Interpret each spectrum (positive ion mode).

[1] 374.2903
{81.0700, 3};
{83.0857, 2};
{85.0285, 100} (C4H5O2+);
{95.0856, 3};
{97.1012, 5} (C7H13+);
{107.0855, 3};
{121.1011, 3};
{144.1021, 4};
{177.1638, 9} (C13H21+);
{195.1744, 9} (C13H23O+);
{297.2062, 20} (C17H29O4+);
{374.2904, 90} (C20H40NO5+ (precursor))
Interpretation: Level 3: CAR 13:0;O | C20H39NO5 | [M+H]+. RT 6.7 min.

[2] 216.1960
{81.0701, 32} (C6H9+);
{83.0857, 47} (C6H11+);
{93.0699, 16} (C7H9+);
{95.0856, 22} (C7H11+);
{97.0649, 19} (C6H9O+);
{97.1012, 40} (C7H13+);
{107.0856, 34} (C8H11+);
{109.1012, 11} (C8H13+);
{111.0805, 18} (C7H11O+);
{121.1012, 28};
{123.1168, 9} (C9H15+);
{125.0961, 17};
{135.1168, 10} (C10H15+);
{139.1118, 8} (C9H15O+);
{163.1482, 100} (C12H19+);
{181.1587, 49} (C12H21O+);
{198.1852, 23} (C12H24NO+);
{216.1955, 10} (C12H26NO2+ (precursor))
Interpretation: Composition C12H26NO2+; not identified further. RT 6.8 min.

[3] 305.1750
{79.0544, 9} (C6H7+);
{95.0492, 3};
{103.0543, 5} (C8H7+);
{105.0700, 69} (C8H9+);
{107.0856, 4};
{109.1012, 3};
{125.0963, 2};
{133.0649, 91} (C9H9O+);
{135.0805, 100} (C9H11O+);
{151.0755, 51} (C9H11O2+);
{305.1739, 7} (C18H25O4+ (precursor))
Interpretation: Composition C18H25O4+; not identified further. RT 6.8 min.

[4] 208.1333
{100.0757, 10} (C5H10NO+);
{135.0441, 79} (C8H7O2+);
{135.1016, 3};
{208.1333, 100} (C12H18NO2+ (precursor))
Interpretation: Composition C12H18NO2+; not identified further. Class: Benzene and substituted derivatives. RT 6.7 min.

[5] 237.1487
{85.0649, 15} (C5H9O+);
{95.0856, 13} (C7H11+);
{99.0441, 18} (C5H7O2+);
{107.0855, 14} (C8H11+);
{109.0648, 14} (C7H9O+);
{119.0856, 16} (C9H11+);
{121.1012, 14};
{133.1012, 17} (C10H13+);
{159.1170, 47} (C12H15+);
{161.1327, 16} (C12H17+);
{177.1273, 22} (C12H17O+);
{179.1069, 15} (C11H15O2+);
{179.1430, 39} (C12H19O+);
{191.1431, 15} (C13H19O+);
{201.1638, 18};
{219.1382, 31} (C14H19O2+);
{219.1737, 15};
{237.1483, 100} (C14H21O3+ (precursor))
Interpretation: C14H21O3+; most likely C14H20O3 as [M+H]+. No structure assigned. RT 6.7 min.

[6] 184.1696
{81.0701, 20} (C6H9+);
{83.0857, 59} (C6H11+);
{86.0603, 13} (C4H8NO+);
{93.0700, 25} (C7H9+);
{95.0856, 19} (C7H11+);
{97.0649, 25} (C6H9O+);
{100.0757, 27} (C5H10NO+);
{107.0856, 23} (C8H11+);
{109.1013, 15} (C8H13+);
{111.0806, 21} (C7H11O+);
{113.1074, 25};
{114.0915, 23} (C6H12NO+);
{121.1012, 20};
{124.0839, 13};
{149.1327, 92} (C11H17+);
{166.0958, 14};
{167.1432, 57} (C11H19O+);
{184.1696, 100} (C11H22NO+ (precursor))
Interpretation: Composition C11H22NO+; not identified further. RT 6.7 min.

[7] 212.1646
{81.0701, 30} (C6H9+);
{83.0857, 33} (C6H11+);
{93.0699, 30} (C7H9+);
{95.0856, 14} (C7H11+);
{97.0649, 14} (C6H9O+);
{106.0368, 10};
{107.0856, 22} (C8H11+);
{111.0805, 13} (C7H11O+);
{121.1012, 15};
{135.1168, 11} (C10H15+);
{149.1326, 67} (C11H17+);
{150.0631, 21};
{159.1170, 15} (C12H15+);
{166.1591, 76} (C11H20N+);
{167.1431, 19} (C11H19O+);
{184.1696, 14} (C11H22NO+);
{194.1537, 15} (C12H20NO+);
{212.1646, 100} (C12H22NO2+ (precursor))
Interpretation: Composition C12H22NO2+; not identified further. RT 6.7 min.

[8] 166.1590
{79.0543, 3} (C6H7+);
{81.0701, 7} (C6H9+);
{82.0652, 4} (C5H8N+);
{83.0858, 2} (C6H11+);
{84.0808, 3} (C5H10N+);
{93.0700, 9} (C7H9+);
{95.0857, 4} (C7H11+);
{96.0808, 6} (C6H10N+);
{107.0856, 8} (C8H11+);
{109.1012, 2} (C8H13+);
{110.0966, 4} (C7H12N+);
{120.0807, 3};
{121.1010, 5};
{124.0862, 5};
{124.1120, 2} (C8H14N+);
{148.0756, 3};
{149.1329, 8} (C11H17+);
{166.1592, 100} (C11H20N+ (precursor))
Interpretation: Composition C11H20N+; not identified further. Possibly an in-source product of scan 7. RT 6.7 min.

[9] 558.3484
{81.0701, 13} (C6H9+);
{87.0442, 14} (C4H7O2+);
{89.0598, 85} (C4H9O2+);
{99.0441, 100} (C5H7O2+);
{99.0805, 26} (C6H11O+);
{117.0548, 6} (C5H9O3+);
{133.0860, 64} (C6H13O3+);
{143.1068, 11} (C8H15O2+);
{151.0968, 3};
{177.1122, 15} (C8H17O4+);
{187.1330, 5} (C10H19O3+);
{195.1222, 4};
{231.1594, 3};
{252.1571, 4};
{303.1806, 10} (C15H27O6+);
{347.2066, 9};
{391.2322, 5};
{541.3218, 12} (C25H49O12+)
Interpretation: C25H52NO12+; most likely C25H48O12 as [M+NH4]+. No structure assigned. RT 6.7 min.

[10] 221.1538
{81.0701, 25} (C6H9+);
{105.0700, 29} (C8H9+);
{119.0857, 33} (C9H11+);
{121.1012, 22};
{123.0805, 31};
{133.1013, 33} (C10H13+);
{145.1014, 25} (C11H13+);
{159.1170, 45} (C12H15+);
{161.0962, 59} (C11H13O+);
{161.1326, 69} (C12H17+);
{163.1118, 48} (C11H15O+);
{175.1118, 20} (C12H15O+);
{179.1071, 25} (C11H15O2+);
{179.1431, 37} (C12H19O+);
{185.1327, 23} (C14H17+);
{203.1065, 38};
{203.1432, 71} (C14H19O+);
{221.1536, 100} (C14H21O2+ (precursor))
Interpretation: Composition C14H21O2+; not identified further. RT 6.7 min.

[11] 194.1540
{79.0544, 24} (C6H7+);
{81.0701, 42} (C6H9+);
{82.0653, 17} (C5H8N+);
{83.0857, 12} (C6H11+);
{84.0810, 13} (C5H10N+);
{93.0700, 42} (C7H9+);
{95.0855, 17} (C7H11+);
{96.0808, 36} (C6H10N+);
{107.0856, 38} (C8H11+);
{110.0965, 31} (C7H12N+);
{121.1012, 20};
{124.1122, 21} (C8H14N+);
{134.0600, 17};
{135.0440, 11};
{149.1326, 17} (C11H17+);
{152.0706, 10};
{166.1591, 100} (C11H20N+);
{194.1539, 11} (C12H20NO+ (precursor))
Interpretation: Composition C12H20NO+; not identified further. RT 6.7 min.

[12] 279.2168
{87.0806, 100} (C5H11O+);
{93.0701, 13} (C7H9+);
{95.0857, 13} (C7H11+);
{99.0441, 18} (C5H7O2+);
{105.0700, 10} (C8H9+);
{109.0649, 15} (C7H9O+);
{111.0805, 25} (C7H11O+);
{119.0857, 12} (C9H11+);
{133.1013, 11} (C10H13+);
{145.1019, 11} (C11H13+);
{145.1224, 38} (C8H17O2+);
{159.1169, 9};
{185.1172, 19};
{186.1207, 52};
{219.1382, 12};
{243.1383, 12};
{261.0758, 24};
{261.1487, 26}
Interpretation: C14H31O5+; most likely C14H30O5 as [M+H]+. No structure assigned. RT 6.8 min.
Ranked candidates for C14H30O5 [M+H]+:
  0.12 CCOCC(C)OCC(C)OCC(C)OCC(C)O
  0.10 2-[2-[2-(2-ethoxypropoxy)propoxy]propoxy]propan-1-ol, CCOC(C)COC(C)COC(C)COC(C)CO
  0.78 something else

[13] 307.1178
{115.0754, 3};
{217.0498, 100} (C12H9O4+);
{289.1073, 40} (C16H17O5+);
{307.1177, 18} (C16H19O6+ (precursor))
Interpretation: C16H19O6+; most likely C16H18O6 as [M+H]+. No structure assigned. RT 6.8 min.

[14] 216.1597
{81.0701, 8} (C6H9+);
{93.0700, 9} (C7H9+);
{95.0856, 5} (C7H11+);
{97.0649, 5} (C6H9O+);
{97.1013, 7} (C7H13+);
{107.0856, 6} (C8H11+);
{111.1168, 5} (C8H15+);
{121.1013, 43};
{131.0856, 4} (C10H11+);
{138.1278, 13} (C9H16N+);
{139.1118, 36} (C9H15O+);
{149.0963, 10} (C10H13O+);
{156.1384, 10} (C9H18NO+);
{166.1228, 8} (C10H16NO+);
{181.0862, 6};
{181.1223, 9} (C11H17O2+);
{184.1333, 100} (C10H18NO2+);
{199.1330, 5} (C11H19O3+)
Interpretation: Composition C11H22NO3+; not identified further. Class: Fatty Acyls. RT 6.6 min.

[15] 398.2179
{101.0599, 23} (C5H9O2+);
{103.0754, 17} (C5H11O2+);
{117.0911, 61} (C6H13O2+);
{120.0444, 17};
{131.0704, 100} (C6H11O3+);
{178.0864, 94} (C10H12NO2+);
{255.1756, 18};
{271.1706, 17};
{299.1650, 23} (C19H23O3+);
{317.1383, 19} (C18H21O5+);
{317.1760, 67};
{321.1713, 18};
{335.1484, 21} (C18H23O6+);
{335.1877, 17};
{345.1699, 67} (C20H25O5+);
{363.1432, 27};
{363.1818, 93};
{381.1926, 32}
Interpretation: Composition C20H32NO7+; not identified further. RT 6.6 min.

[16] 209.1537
{81.0701, 5} (C6H9+);
{93.0700, 6} (C7H9+);
{95.0856, 4};
{99.0442, 5} (C5H7O2+);
{107.0856, 9} (C8H11+);
{109.1013, 100} (C8H13+);
{121.1012, 9};
{127.1118, 6} (C8H15O+);
{133.1012, 6} (C10H13+);
{135.0805, 4};
{149.0963, 7} (C10H13O+);
{149.1326, 11} (C11H17+);
{151.1119, 10} (C10H15O+);
{163.1120, 4} (C11H15O+);
{173.1327, 6} (C13H17+);
{191.1069, 4};
{191.1431, 15} (C13H19O+);
{209.1541, 5} (C13H21O2+ (precursor))
Interpretation: Composition C13H21O2+; not identified further. RT 6.8 min.

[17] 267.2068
{93.0700, 8} (C7H9+);
{96.0808, 22} (C6H10N+);
{99.0441, 10} (C5H7O2+);
{107.0856, 9} (C8H11+);
{109.0649, 7} (C7H9O+);
{109.1012, 9} (C8H13+);
{114.0914, 14} (C6H12NO+);
{119.0856, 11} (C9H11+);
{121.1012, 8};
{123.0805, 8};
{137.0962, 59} (C9H13O+);
{189.1275, 10} (C13H17O+);
{191.1066, 9};
{209.1172, 8};
{231.1382, 13};
{249.1495, 16};
{250.1804, 100} (C15H24NO2+);
{267.2069, 35} (C15H27N2O2+ (precursor))
Interpretation: Composition C15H27N2O2+; not identified further. RT 6.7 min.

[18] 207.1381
{95.0493, 16} (C6H7O+);
{105.0699, 22} (C8H9+);
{107.0856, 30} (C8H11+);
{109.0649, 26} (C7H9O+);
{119.0856, 21} (C9H11+);
{121.1013, 17};
{133.1014, 16} (C10H13+);
{145.1012, 16} (C11H13+);
{147.1169, 33} (C11H15+);
{149.0599, 85} (C9H9O2+);
{149.0962, 65} (C10H13O+);
{161.0963, 48} (C11H13O+);
{161.1326, 26} (C12H17+);
{165.0914, 17} (C10H13O2+);
{165.1277, 21} (C11H17O+);
{189.0912, 22};
{189.1274, 50} (C13H17O+);
{207.1385, 100} (C13H19O2+ (precursor))
Interpretation: Composition C13H19O2+; not identified further. RT 6.6 min.
Ranked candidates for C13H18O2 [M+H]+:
  0.07 3,5,5-trimethyl-4-[(E)-3-oxobut-1-enyl]cyclohex-3-en-1-one, CC(=O)C=CC1=C(C)CC(=O)CC1(C)C
  0.04 4-Oxo-b-ionone, CC(=O)C=CC1=C(C)C(=O)CCC1(C)C
  0.89 something else

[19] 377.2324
{169.1013, 10} (C13H13+);
{171.1169, 9} (C13H15+);
{173.1326, 16} (C13H17+);
{183.1168, 10} (C14H15+);
{185.1325, 12} (C14H17+);
{187.1482, 10} (C14H19+);
{197.1326, 71} (C15H17+);
{201.1273, 12} (C14H17O+);
{211.1481, 16} (C16H19+);
{213.1276, 24} (C15H17O+);
{215.1433, 47} (C15H19O+);
{229.1590, 16} (C16H21O+);
{239.1796, 35} (C18H23+);
{257.1541, 31} (C17H21O2+);
{257.1902, 100} (C18H25O+);
{281.1902, 19} (C20H25O+);
{299.2007, 54} (C20H27O2+);
{377.2337, 13} (C22H33O5+ (precursor))
Interpretation: Composition C22H33O5+; not identified further. RT 6.7 min.

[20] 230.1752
{81.0701, 6} (C6H9+);
{83.0857, 7} (C6H11+);
{93.0699, 6} (C7H9+);
{95.0855, 3};
{97.0648, 3};
{107.0855, 5} (C8H11+);
{111.0804, 3};
{121.1012, 4};
{149.1326, 22} (C11H17+);
{159.1169, 4} (C12H15+);
{166.1591, 27} (C11H20N+);
{167.1431, 9} (C11H19O+);
{177.1274, 4};
{184.1696, 7} (C11H22NO+);
{194.1539, 11} (C12H20NO+);
{195.1380, 5} (C12H19O2+);
{212.1645, 100} (C12H22NO2+);
{213.1485, 3}
Interpretation: C12H24NO3+; most likely C12H23NO3 as [M+H]+. No structure assigned. Class: Fatty Acyls. RT 6.7 min.
Ranked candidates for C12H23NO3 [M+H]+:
  0.21 12-amino-12-oxododecanoic acid, NC(=O)CCCCCCCCCCC(=O)O (in silico)
  0.79 something else

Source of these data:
Source given for the study: environmental samples
Acquired on: Q Exactive
Study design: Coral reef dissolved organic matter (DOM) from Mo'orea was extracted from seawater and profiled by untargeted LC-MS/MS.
Method: Q Exactive LC-MS/MS, PPL extract
Material: seawater DOM (PPL extract)
Setting: coral reef, Mo'orea
Study: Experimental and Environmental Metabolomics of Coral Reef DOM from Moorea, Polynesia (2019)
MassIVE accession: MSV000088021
